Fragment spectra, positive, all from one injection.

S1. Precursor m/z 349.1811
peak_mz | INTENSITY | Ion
125.0600 | 5.2 | C7H9O2+
151.0831 | 5.5 | 
153.0401 | 5.9 | C4H9O6+
154.0490 | 8.9 | 
185.0784 | 70.9 | C7H14NaO4+
186.0776 | 17.0 | 
189.0573 | 1.9 | 
211.0816 | 4.7 | C7H15O7+
211.1110 | 3.5 | 
236.0852 | 3.5 | 
239.0961 | 3.4 | 
268.2187 | 1.7 | 
293.0989 | 3.9 | 
303.1068 | 5.7 | 
313.1515 | 3.3 | 
333.1002 | 3.2 | 
333.1562 | 4.6 | 
333.2791 | 4.8 | 
347.1881 | 3.6 | 
349.1812 | 100.0 | C14H30NaO8+ (precursor)
Result: heptaethylene glycol, OCCOCCOCCOCCOCCOCCOCCO; C14H30O8, [M+Na]+. No standard was run. This ion alone may not settle the call. Estimated probability 0.91. Eluted at 2.3 min.

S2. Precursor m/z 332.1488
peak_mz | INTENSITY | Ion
105.0344 | 17.2 | C7H5O+ benzoyl
106.0324 | 11.4 | 
148.9914 | 5.9 | 
149.0604 | 100.0 | C9H9O2+ (*CCOC(=O)c1ccccc1)
149.1204 | 4.7 | 
149.1424 | 2.6 | 
150.0670 | 10.3 | 
170.0910 | 8.7 | 
209.0978 | 6.1 | C15H13O+
221.0760 | 10.5 | 
244.0950 | 8.7 | C14H14NO3+ (C4H8O2 lost)
274.1709 | 10.3 | 
283.0088 | 10.1 | 
312.1196 | 13.8 | 
Result: Diethylene glycol dibenzoate, O=C(OCCOCCOC(=O)c1ccccc1)c1ccccc1; C18H18O5, [M+NH4]+. No standard was run. Class: Benzene and substituted derivatives. Estimated probability 0.92. Eluted at 2.5 min.
Ranked candidates for C18H18O5 [M+NH4]+: 92% Diethylene glycol dibenzoate, O=C(OCCOCCOC(=O)c1ccccc1)c1ccccc1; 8% none of these

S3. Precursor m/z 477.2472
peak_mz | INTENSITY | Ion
105.0336 | 9.0 | C7H5O+
163.0739 | 100.0 | C10H11O2+
164.0790 | 13.3 | 
239.1271 | 48.4 | C13H19O4+
240.1332 | 5.4 | 
Result: Composition C26H37O8+; not identified further. Class: Benzene and substituted derivatives. Estimated probability 0.99. Eluted at 4.1 min.
Ranked candidates for C13H18O4 [2M+H]+: 30% 1-(2-hydroxypropoxy)propan-2-yl benzoate, CC(O)COCC(C)OC(=O)c1ccccc1; 12% 3-(3-hydroxypropoxy)propyl benzoate, O=C(OCCCOCCCO)c1ccccc1; 8% 1-(1-hydroxypropan-2-yloxy)propan-2-yl benzoate, CC(CO)OCC(C)OC(=O)c1ccccc1; 7% 2-(2-hydroxypropoxy)propyl benzoate, CC(O)COC(C)COC(=O)c1ccccc1; 43% none of these

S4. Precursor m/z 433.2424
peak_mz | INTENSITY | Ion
97.1007 | 7.5 | C7H13+
125.0946 | 8.1 | C8H13O+
171.1023 | 14.9 | C9H15O3+
189.0563 | 6.5 | C11H9O3+
189.1155 | 16.9 | 
203.1149 | 5.3 | 
203.1313 | 4.9 | 
213.1233 | 5.5 | 
221.1149 | 5.3 | C13H17O3+
227.1248 | 69.3 | 
228.1344 | 11.6 | 
233.0780 | 8.6 | 
245.1394 | 44.9 | C12H21O5+
246.1490 | 5.9 | 
397.2251 | 24.0 | C21H33O7+ (2 H2O lost)
398.2344 | 8.8 | 
413.0807 | 4.5 | 
415.2318 | 100.0 | C21H35O8+ (H2O lost)
416.1673 | 5.6 | 
416.2325 | 19.4 | 
431.2363 | 4.8 | 
431.2644 | 8.9 | 
Result: Ion formula probably C21H37O9+. Eluted at 4.4 min.

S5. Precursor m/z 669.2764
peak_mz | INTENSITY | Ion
169.0889 | 21.3 | 
173.1352 | 14.0 | C10H18FO+
227.1386 | 16.8 | 
255.1225 | 13.2 | 
287.1620 | 15.4 | 
325.1908 | 25.2 | 
329.2407 | 13.8 | 
337.1040 | 18.2 | 
351.1904 | 17.0 | 
353.0953 | 26.0 | 
353.1994 | 15.4 | 
369.1670 | 16.8 | 
537.7298 | 13.6 | 
549.1826 | 14.2 | 
549.2318 | 21.3 | 
550.2331 | 21.9 | 
609.1917 | 14.0 | 
609.2369 | 24.5 | C33H35F2N2O7+ (C3H5F lost)
610.2664 | 13.8 | 
667.2669 | 13.6 | 
667.3133 | 17.6 | 
669.2820 | 100.0 | C36H40F3N2O7+ (precursor)
Result: C36H40F3N2O7+ fits the precursor and fragments; [M+H]+ of C36H39F3N2O7. Structure not assigned. Eluted at 4.9 min.

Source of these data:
Organism: Homo sapiens
Mass spectrometer: maXis
Method: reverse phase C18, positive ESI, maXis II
Material: skin swab
Extract: 80% methanol
Clinical group: deceased
Treatment: decomposition of donor body outdoors
Project: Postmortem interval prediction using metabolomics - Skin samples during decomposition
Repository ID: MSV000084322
